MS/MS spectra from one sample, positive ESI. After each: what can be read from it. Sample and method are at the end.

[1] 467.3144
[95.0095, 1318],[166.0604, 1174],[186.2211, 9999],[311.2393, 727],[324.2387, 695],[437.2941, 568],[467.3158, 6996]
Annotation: Unknown. RT = 10.6 min

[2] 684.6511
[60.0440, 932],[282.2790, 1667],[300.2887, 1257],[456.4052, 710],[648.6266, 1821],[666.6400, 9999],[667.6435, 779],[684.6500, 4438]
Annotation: Ion formula C42H86NO5+; adduct and structure open. Likely class: Sphingolipids. RT = 11.3 min.
Fragment ions: m/z 60.0440 C2H6NO+; m/z 282.2790 C18H36NO+; m/z 300.2887 C18H38NO2+; m/z 456.4052 C27H54NO4+; m/z 648.6266 C42H82NO3+; m/z 666.6400 C42H84NO4+; m/z 684.6500 C42H86NO5+ (precursor)

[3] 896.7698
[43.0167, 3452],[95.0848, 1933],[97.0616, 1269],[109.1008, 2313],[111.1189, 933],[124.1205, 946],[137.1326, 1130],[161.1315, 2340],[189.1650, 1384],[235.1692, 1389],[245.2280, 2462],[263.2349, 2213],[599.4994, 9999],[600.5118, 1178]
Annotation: triacylglycerol; TG 54:6; C57H98O6; [M+NH4]+. Sum composition; the individual chains are not resolved. RT = 12.3 min.
Fragment ions: m/z 43.0167 C2H3O+; m/z 95.0848 C7H11+; m/z 109.1008 C8H13+; m/z 137.1326 C10H17+; m/z 161.1315 C12H17+; m/z 235.1692 C15H23O2+; m/z 263.2349 C18H31O+; m/z 599.4994 C39H67O4+; m/z 600.5118 C39H68O4+•

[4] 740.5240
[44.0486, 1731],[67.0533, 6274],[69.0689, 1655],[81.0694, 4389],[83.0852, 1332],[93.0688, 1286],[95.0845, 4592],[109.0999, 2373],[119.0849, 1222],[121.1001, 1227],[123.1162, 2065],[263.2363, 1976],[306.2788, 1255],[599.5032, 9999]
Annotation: phosphatidylethanolamine; PE 36:4; C41H74NO8P; [M+H]+. RT = 10.2 min.
Fragment ions: m/z 44.0486 C2H6N+; m/z 67.0533 C5H7+; m/z 69.0689 C5H9+; m/z 81.0694 C6H9+; m/z 83.0852 C6H11+; m/z 93.0688 C7H9+; m/z 95.0845 C7H11+; m/z 109.0999 C8H13+; m/z 119.0849 C9H11+; m/z 121.1001 C9H13+; m/z 123.1162 C9H15+; m/z 263.2363 C18H31O+; m/z 306.2788 C20H36NO+; m/z 599.5032 C39H67O4+

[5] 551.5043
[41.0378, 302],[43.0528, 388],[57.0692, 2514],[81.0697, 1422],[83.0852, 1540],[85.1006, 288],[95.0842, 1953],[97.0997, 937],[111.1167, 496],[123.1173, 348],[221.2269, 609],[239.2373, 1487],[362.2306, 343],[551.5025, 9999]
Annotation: Ion formula C35H67O4+; adduct and structure open. Likely class: Glycerolipids. RT = 11.2 min.
Fragment ions: m/z 41.0378 C3H5+; m/z 43.0528 C3H7+; m/z 57.0692 C4H9+; m/z 81.0697 C6H9+; m/z 83.0852 C6H11+; m/z 85.1006 C6H13+; m/z 95.0842 C7H11+; m/z 97.0997 C7H13+; m/z 111.1167 C8H15+; m/z 123.1173 C9H15+; m/z 221.2269 C16H29+; m/z 239.2373 C16H31O+; m/z 551.5025 C35H67O4+ (precursor)

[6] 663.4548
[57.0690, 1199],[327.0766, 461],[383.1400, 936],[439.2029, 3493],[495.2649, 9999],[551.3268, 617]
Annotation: No confident match or formula. RT = 11.2 min

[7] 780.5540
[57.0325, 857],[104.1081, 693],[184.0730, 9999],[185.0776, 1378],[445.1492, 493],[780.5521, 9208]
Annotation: PC 36:5, C44H78NO8P, [M+H]+; phosphatidylcholine by its class-specific fragments. RT = 10.2 min.
Fragment ions: m/z 57.0325 C3H5O+; m/z 184.0730 C5H15NO4P+; m/z 780.5521 C44H79NO8P+ (precursor)

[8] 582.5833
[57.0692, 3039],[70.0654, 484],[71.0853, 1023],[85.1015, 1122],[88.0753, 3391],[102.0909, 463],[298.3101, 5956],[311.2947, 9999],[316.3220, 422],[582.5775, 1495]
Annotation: Ion formula C37H76NO3+; adduct and structure open. RT = 10.2 min.
Fragment ions: m/z 57.0692 C4H9+; m/z 71.0853 C5H11+; m/z 85.1015 C6H13+; m/z 298.3101 C19H40NO+; m/z 311.2947 C20H39O2+; m/z 316.3220 C19H42NO2+; m/z 582.5775 C37H76NO3+ (precursor)

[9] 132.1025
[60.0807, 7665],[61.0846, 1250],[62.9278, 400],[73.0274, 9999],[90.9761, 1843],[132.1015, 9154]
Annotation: Ion formula C6H14NO2+; adduct and structure open. RT = 13.3 min.
Fragment ions: m/z 60.0807 C3H10N+; m/z 73.0274 C3H5O2+; m/z 132.1015 C6H14NO2+ (precursor)
Chance of each structure: 2-formyloxyethyl(trimethyl)azanium, C[N+](C)(C)CCOC=O as [M]+ (18%); Beta-alanine betaine, C[N+](C)(C)CCC(=O)[O-] as [M+H]+ (5%); none of these (77%)

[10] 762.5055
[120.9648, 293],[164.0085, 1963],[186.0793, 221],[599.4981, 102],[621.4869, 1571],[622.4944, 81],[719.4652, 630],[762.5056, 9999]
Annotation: Likely formula C41H74NO8P ([M+Na]+, ion C41H74NNaO8P+). Likely class: Glycerophospholipids. RT = 10.2 min.
Fragment ions: m/z 164.0085 C2H8NNaO4P+; m/z 719.4652 C39H69NaO8P+; m/z 762.5056 C41H74NNaO8P+ (precursor)

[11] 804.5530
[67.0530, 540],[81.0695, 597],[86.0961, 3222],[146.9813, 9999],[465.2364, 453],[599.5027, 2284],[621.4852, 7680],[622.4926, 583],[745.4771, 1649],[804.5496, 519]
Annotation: Likely formula C44H80NO8P ([M+Na]+, ion C44H80NNaO8P+). Likely class: Glycerophospholipids. RT = 10.4 min.
Fragment ions: m/z 67.0530 C5H7+; m/z 81.0695 C6H9+; m/z 86.0961 C5H12N+; m/z 146.9813 C2H5NaO4P+; m/z 745.4771 C41H71NaO8P+; m/z 804.5496 C44H80NNaO8P+ (precursor)

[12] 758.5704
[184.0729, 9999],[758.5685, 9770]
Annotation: [M+H]+ of PC 34:2, C42H80NO8P (rule-based lipid annotation). Only the total of carbons and double bonds is known. RT = 10.7 min.
Fragment ions: m/z 184.0729 C5H15NO4P+; m/z 758.5685 C42H81NO8P+ (precursor)

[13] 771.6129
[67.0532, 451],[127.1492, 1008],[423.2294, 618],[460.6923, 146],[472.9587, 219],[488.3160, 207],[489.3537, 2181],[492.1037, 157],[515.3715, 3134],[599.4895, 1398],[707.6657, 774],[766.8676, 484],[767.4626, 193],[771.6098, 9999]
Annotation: No confident match or formula. RT = 13.1 min

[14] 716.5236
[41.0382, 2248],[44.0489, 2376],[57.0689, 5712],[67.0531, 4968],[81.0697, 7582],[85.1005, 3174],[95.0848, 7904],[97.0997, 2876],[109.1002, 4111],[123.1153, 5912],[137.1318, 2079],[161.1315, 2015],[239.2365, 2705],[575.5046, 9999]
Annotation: PE 34:2, C39H74NO8P, [M+H]+; phosphatidylethanolamine by its class-specific fragments. RT = 10.5 min.
Fragment ions: m/z 41.0382 C3H5+; m/z 44.0489 C2H6N+; m/z 57.0689 C4H9+; m/z 67.0531 C5H7+; m/z 81.0697 C6H9+; m/z 85.1005 C6H13+; m/z 95.0848 C7H11+; m/z 97.0997 C7H13+; m/z 109.1002 C8H13+; m/z 123.1153 C9H15+; m/z 137.1318 C10H17+; m/z 161.1315 C12H17+; m/z 239.2365 C16H31O+; m/z 575.5046 C37H67O4+

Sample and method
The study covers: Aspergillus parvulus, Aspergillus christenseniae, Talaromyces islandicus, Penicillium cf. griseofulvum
Acquired on: 6545 Q-TOF LC/MS
Title: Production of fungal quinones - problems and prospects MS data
Tags: Penicillium, quinones, toluquinone, terreic acid, anthraquinones
